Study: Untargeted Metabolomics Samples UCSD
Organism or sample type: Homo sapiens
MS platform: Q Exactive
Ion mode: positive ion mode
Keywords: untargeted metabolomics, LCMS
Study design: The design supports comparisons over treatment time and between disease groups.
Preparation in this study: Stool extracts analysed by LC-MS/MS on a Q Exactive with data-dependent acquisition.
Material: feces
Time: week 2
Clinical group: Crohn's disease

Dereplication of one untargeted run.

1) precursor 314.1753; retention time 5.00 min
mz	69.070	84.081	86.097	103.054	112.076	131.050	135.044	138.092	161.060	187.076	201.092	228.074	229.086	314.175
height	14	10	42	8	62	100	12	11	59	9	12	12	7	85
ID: Composition C19H24NO3+; not identified further. Likely class: Benzodioxoles.
Fragment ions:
- m/z 69.070 C5H9+
- m/z 84.081 C5H10N+
- m/z 86.097 C5H12N+
- m/z 103.054 C8H7+
- m/z 112.076 C6H10NO+
- m/z 131.050 C9H7O+
- m/z 135.044 C8H7O2+
- m/z 138.092 C8H12NO+
- m/z 161.060 C10H9O2+
- m/z 187.076 C12H11O2+
- m/z 201.092 C13H13O2+
- m/z 229.086 C14H13O3+ (loss of C5H11N)
- m/z 314.175 C19H24NO3+ precursor

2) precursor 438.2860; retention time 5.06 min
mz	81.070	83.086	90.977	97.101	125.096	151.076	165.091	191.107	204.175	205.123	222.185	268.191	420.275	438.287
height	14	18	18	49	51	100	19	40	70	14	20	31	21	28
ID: Tentative composition C24H40NO6+.
Fragment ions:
- m/z 81.070 C6H9+
- m/z 83.086 C6H11+
- m/z 97.101 C7H13+
- m/z 125.096 C8H13O+
- m/z 151.076 C9H11O2+
- m/z 165.091 C10H13O2+
- m/z 191.107 C12H15O2+
- m/z 204.175 C14H22N+
- m/z 205.123 C13H17O2+
- m/z 222.185 C14H24NO+
- m/z 268.191 C15H26NO3+
- m/z 420.275 C24H38NO5+ (loss of H2O)
- m/z 438.287 C24H40NO6+ precursor

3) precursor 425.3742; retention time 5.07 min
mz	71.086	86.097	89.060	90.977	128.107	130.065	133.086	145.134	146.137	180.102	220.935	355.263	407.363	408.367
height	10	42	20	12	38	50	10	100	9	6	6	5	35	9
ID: Tentative composition C25H49N2O3+.
Fragment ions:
- m/z 71.086 C5H11+
- m/z 86.097 C5H12N+
- m/z 128.107 C7H14NO+
- m/z 130.065 C9H8N+
- m/z 145.134 C7H17N2O+
- m/z 180.102 C10H14NO2+
- m/z 407.363 C25H47N2O2+ (loss of H2O)

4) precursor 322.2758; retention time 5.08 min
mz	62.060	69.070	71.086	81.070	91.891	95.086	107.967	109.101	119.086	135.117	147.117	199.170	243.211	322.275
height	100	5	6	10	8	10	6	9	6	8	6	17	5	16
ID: NAE 18:3, C20H35NO2, [M+H]+; N-acylethanolamine by its class-specific fragments.
Fragment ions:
- m/z 62.060 C2H8NO+
- m/z 69.070 C5H9+
- m/z 71.086 C5H11+
- m/z 81.070 C6H9+
- m/z 95.086 C7H11+
- m/z 109.101 C8H13+
- m/z 119.086 C9H11+
- m/z 135.117 C10H15+
- m/z 147.117 C11H15+
- m/z 199.170 C12H23O2+
- m/z 243.211 C18H27+ (loss of C2H9NO2)
- m/z 322.275 C20H36NO2+ precursor

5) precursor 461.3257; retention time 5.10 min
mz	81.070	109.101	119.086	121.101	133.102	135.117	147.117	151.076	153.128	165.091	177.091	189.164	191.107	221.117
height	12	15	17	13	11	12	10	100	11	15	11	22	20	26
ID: Composition C28H45O5+; not identified further.
Fragment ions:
- m/z 81.070 C6H9+
- m/z 109.101 C8H13+
- m/z 119.086 C9H11+
- m/z 121.101 C9H13+
- m/z 133.102 C10H13+
- m/z 135.117 C10H15+
- m/z 147.117 C11H15+
- m/z 151.076 C9H11O2+
- m/z 153.128 C10H17O+
- m/z 165.091 C10H13O2+
- m/z 177.091 C11H13O2+
- m/z 189.164 C14H21+
- m/z 191.107 C12H15O2+
- m/z 221.117 C13H17O3+

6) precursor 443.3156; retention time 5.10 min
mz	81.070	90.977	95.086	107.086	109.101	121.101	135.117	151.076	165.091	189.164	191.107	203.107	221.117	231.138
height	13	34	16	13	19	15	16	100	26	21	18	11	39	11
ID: Composition C28H43O4+; not identified further. Likely class: Prenol lipids.
Fragment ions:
- m/z 81.070 C6H9+
- m/z 95.086 C7H11+
- m/z 107.086 C8H11+
- m/z 109.101 C8H13+
- m/z 121.101 C9H13+
- m/z 135.117 C10H15+
- m/z 151.076 C9H11O2+
- m/z 165.091 C10H13O2+
- m/z 189.164 C14H21+
- m/z 191.107 C12H15O2+
- m/z 203.107 C13H15O2+
- m/z 221.117 C13H17O3+
- m/z 231.138 C15H19O2+

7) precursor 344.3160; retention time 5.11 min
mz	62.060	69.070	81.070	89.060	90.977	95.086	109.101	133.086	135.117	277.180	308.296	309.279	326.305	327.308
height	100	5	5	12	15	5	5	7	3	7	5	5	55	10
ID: Composition C20H42NO3+; not identified further.
Fragment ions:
- m/z 62.060 C2H8NO+
- m/z 69.070 C5H9+
- m/z 81.070 C6H9+
- m/z 95.086 C7H11+
- m/z 109.101 C8H13+
- m/z 308.296 C20H38NO+ (loss of 2 H2O)
- m/z 309.279 C20H37O2+ (loss of H2O + NH3)
- m/z 326.305 C20H40NO2+ (loss of H2O)

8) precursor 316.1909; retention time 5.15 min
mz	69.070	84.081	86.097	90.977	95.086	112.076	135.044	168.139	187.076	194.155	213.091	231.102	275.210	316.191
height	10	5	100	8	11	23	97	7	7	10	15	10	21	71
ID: C19H25NO3, [M+H]+: piperettine or an isomer (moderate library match). O=C(CCCCC=Cc1ccc2c(c1)OCO2)N1CCCCC1.
Fragment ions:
- m/z 84.081 C5H10N+
- m/z 86.097 C5H12N+
- m/z 112.076 C6H10NO+
- m/z 135.044 C8H7O2+
- m/z 187.076 C12H11O2+
- m/z 194.155 C12H20NO+
- m/z 213.091 C14H13O2+
- m/z 231.102 C14H15O3+ (loss of C5H11N)
- m/z 316.191 C19H26NO3+ precursor
